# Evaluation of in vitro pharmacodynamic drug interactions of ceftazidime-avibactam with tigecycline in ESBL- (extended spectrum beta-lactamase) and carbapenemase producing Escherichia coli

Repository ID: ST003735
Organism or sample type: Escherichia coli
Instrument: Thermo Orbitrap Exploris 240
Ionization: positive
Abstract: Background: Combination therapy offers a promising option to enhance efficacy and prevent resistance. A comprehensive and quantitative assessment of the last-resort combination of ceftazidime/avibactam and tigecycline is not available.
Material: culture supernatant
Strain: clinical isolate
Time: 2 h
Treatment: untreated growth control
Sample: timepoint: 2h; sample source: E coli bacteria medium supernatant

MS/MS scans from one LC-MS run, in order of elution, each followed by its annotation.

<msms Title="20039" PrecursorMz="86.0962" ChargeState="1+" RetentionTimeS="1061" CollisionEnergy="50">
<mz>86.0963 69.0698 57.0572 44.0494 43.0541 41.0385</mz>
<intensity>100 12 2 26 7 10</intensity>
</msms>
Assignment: The ion is C5H12N+. (p = 1.00).
Fragment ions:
  86.0963 = C5H12N+ (precursor)
  69.0698 = C5H9+ loss of NH3
  44.0494 = C2H6N+ loss of C3H6
  43.0541 = C3H7+ loss of C2H5N
  41.0385 = C3H5+ loss of C2H7N

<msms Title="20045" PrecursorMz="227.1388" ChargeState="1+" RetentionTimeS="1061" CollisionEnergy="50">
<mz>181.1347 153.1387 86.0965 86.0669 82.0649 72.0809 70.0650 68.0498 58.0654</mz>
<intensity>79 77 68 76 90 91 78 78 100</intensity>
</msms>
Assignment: C11H19N2O3+; most likely C11H18N2O3 as [M+H]+. No structure assigned. Class: Carboxylic acids and derivatives. (p = 0.98).
Chance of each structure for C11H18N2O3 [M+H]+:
  cyclo(L-Leu-L-4-Hyp), CC(C)CC1NC(=O)C2CC(O)CN2C1=O (0.12)
  CC(C)CC1NC(=O)C2C(O)CCN2C1=O (0.10)
  CCC(C)C1NC(=O)C2C(O)CCN2C1=O (0.07)
  CCC(C)C1NC(=O)C2CCC(O)N2C1=O (0.04)
  Staphyloamide A, CCC(C)C1NC(=O)C2(O)CCCN2C1=O (0.04)
  something else (0.63)
Fragment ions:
  153.1387 = C9H17N2+ loss of C2H2O3
  86.0965 = C5H12N+
  82.0649 = C5H8N+
  72.0809 = C4H10N+
  70.0650 = C4H8N+
  68.0498 = C4H6N+
  58.0654 = C3H8N+

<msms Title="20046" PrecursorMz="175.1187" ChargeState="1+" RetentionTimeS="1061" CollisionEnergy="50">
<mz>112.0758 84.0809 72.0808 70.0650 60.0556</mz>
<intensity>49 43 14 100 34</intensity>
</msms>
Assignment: The ion is C6H15N4O2+. Class: Carboxylic acids and derivatives. Possibly formed in the source. (p = 1.00).
Fragment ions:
  84.0809 = C5H10N+ loss of CH5N3O2
  72.0808 = C4H10N+
  70.0650 = C4H8N+

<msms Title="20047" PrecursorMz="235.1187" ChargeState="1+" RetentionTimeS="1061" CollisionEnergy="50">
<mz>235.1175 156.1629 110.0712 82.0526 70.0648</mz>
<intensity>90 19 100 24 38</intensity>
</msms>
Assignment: Best structure, with high confidence: Cyclo(his-pro), O=C1C(Cc2cnc[nH]2)N=C(O)C2CCCN12 (C11H14N4O2, [M+H]+). Class: Carboxylic acids and derivatives. (p = 0.96).
Chance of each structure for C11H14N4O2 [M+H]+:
  Cyclo(his-pro), O=C1C(Cc2cnc[nH]2)N=C(O)C2CCCN12 (0.96)
  something else (0.04)
Fragment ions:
  235.1175 = C11H15N4O2+ (precursor)
  110.0712 = C5H8N3+ histidine immonium
  70.0648 = C4H8N+ pyrrolinium (proline/pyrrolidine immonium)

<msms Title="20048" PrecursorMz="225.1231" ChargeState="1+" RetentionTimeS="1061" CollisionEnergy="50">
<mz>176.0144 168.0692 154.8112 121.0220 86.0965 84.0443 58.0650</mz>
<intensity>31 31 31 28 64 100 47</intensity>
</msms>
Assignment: The ion is C11H17N2O3+. (p = 0.93).
Fragment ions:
  86.0965 = C5H12N+
  84.0443 = C4H6NO+
  58.0650 = C3H8N+
